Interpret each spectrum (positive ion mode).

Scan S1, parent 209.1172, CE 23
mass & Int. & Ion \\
54.019 & 2.72 &  \\
120.848 & 2.43 &  \\
125.096 & 3.46 & C8H13O+ \\
135.080 & 67.43 & C9H11O+ \\
191.179 & 3.70 &  \\
209.117 & 100.00 & precursor \\
-> Ion formula C12H17O3+; adduct and structure open. Confidence 0.99. Retention time: 2.9 min.

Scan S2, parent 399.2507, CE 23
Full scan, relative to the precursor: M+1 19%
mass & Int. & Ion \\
83.086 & 14.28 & C6H11+ \\
87.043 & 11.84 &  \\
101.096 & 24.21 & C6H13O+ (piece *CCOCCCC) \\
199.073 & 100.00 & C6H16O5P+ \\
243.099 & 13.01 & C8H20O6P+ \\
299.162 & 80.12 & C12H28O6P+ (piece *OP(=O)(OCCOCCCC)OCCOCCCC) \\
399.251 & 23.20 & precursor \\
-> C18H39O7P, seen as [M+H]+. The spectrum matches Tri(butoxyethyl)phosphate, CCCCOCCOP(=O)(OCCOCCCC)OCCOCCCC (MSI level 2). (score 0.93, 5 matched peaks). Retention time: 3.3 min.

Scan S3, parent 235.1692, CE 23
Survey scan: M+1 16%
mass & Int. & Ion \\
63.080 & 0.76 &  \\
135.081 & 0.89 & C9H11O+ \\
167.107 & 0.89 & C10H15O2+ \\
179.107 & 1.37 & C11H15O2+ \\
205.958 & 0.80 &  \\
228.964 & 0.94 &  \\
235.169 & 100.00 & precursor \\
-> Ion formula C15H23O2+; adduct and structure open. Confidence 0.96. Retention time: 3.2 min.

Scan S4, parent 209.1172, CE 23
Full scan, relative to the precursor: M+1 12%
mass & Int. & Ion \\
66.072 & 2.55 &  \\
135.080 & 81.25 & C9H11O+ \\
149.023 & 5.12 &  \\
196.138 & 2.81 &  \\
209.117 & 100.00 & precursor \\
-> Ion formula C12H17O3+; adduct and structure open. Confidence 0.99. Retention time: 3.4 min.

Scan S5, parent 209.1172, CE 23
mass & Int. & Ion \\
69.967 & 2.65 &  \\
95.086 & 5.08 & C7H11+ \\
121.101 & 3.38 & C9H13+ \\
125.096 & 5.66 & C8H13O+ \\
131.049 & 4.44 & C9H7O+ \\
135.080 & 66.04 & C9H11O+ \\
135.117 & 5.36 & C10H15+ \\
151.148 & 4.58 &  \\
153.127 & 8.36 & C10H17O+ \\
191.180 & 5.55 &  \\
209.117 & 100.00 & precursor \\
-> Ion formula C12H17O3+; adduct and structure open. Confidence 0.99. Retention time: 2.7 min.

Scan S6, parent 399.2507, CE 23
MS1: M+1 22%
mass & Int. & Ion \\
51.012 & 20.74 &  \\
101.096 & 28.90 & C6H13O+ (piece *CCOCCCC) \\
199.073 & 83.60 & C6H16O5P+ \\
299.162 & 100.00 & C12H28O6P+ (piece *OP(=O)(OCCOCCCC)OCCOCCCC) \\
312.229 & 19.46 &  \\
338.919 & 20.35 &  \\
-> Best structure, with high confidence: Tri(butoxyethyl)phosphate, CCCCOCCOP(=O)(OCCOCCCC)OCCOCCCC (C18H39O7P, [M+H]+). Confidence 0.92. Retention time: 3.5 min.
Chance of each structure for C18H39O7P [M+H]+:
  0.92 Tri(butoxyethyl)phosphate, CCCCOCCOP(=O)(OCCOCCCC)OCCOCCCC
  0.08 other

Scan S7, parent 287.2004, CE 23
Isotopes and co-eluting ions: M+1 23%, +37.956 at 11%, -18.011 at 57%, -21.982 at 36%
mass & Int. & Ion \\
128.049 & 2.84 &  \\
177.792 & 2.96 &  \\
198.818 & 2.83 &  \\
227.144 & 3.66 & C16H19O+ \\
269.190 & 10.08 & C19H25O+ \\
287.200 & 100.00 & precursor \\
-> Ion formula C19H27O2+; adduct and structure open. Confidence 0.96. Retention time: 3.0 min.
Chance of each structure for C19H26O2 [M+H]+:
  0.15 CC12CCC3C(C(=O)C=C4CCCCC43C)C1CCC2=O
  0.05 CC12CCC3C(CCC45CC(=O)CCC34C5)C1CCC2=O
  0.05 androst-5-ene-3,17-dione, CC12CCC3C(CC=C4CC(=O)CCC43C)C1CCC2=O
  0.75 other

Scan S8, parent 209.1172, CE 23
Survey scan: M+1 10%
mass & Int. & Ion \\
49.911 & 2.92 &  \\
60.082 & 2.42 &  \\
135.080 & 81.98 & C9H11O+ \\
201.096 & 3.09 &  \\
202.066 & 5.44 &  \\
209.117 & 100.00 & precursor \\
-> Ion formula C12H17O3+; adduct and structure open. Confidence 0.98. Retention time: 3.6 min.

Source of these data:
Sample origin: Homo sapiens
Instrument: Thermo Orbitrap Exploris 240
Sample: time: 48 hours post infection; material: cultured fibroblast cells; treatment: HCMV infection (TB40/E-GFP); strain: HFF-hTERT fibroblasts; chromatography: Reversed phase; Phenomenex Kinetex C18 (100 x 2.1mm,2.6um)
Title: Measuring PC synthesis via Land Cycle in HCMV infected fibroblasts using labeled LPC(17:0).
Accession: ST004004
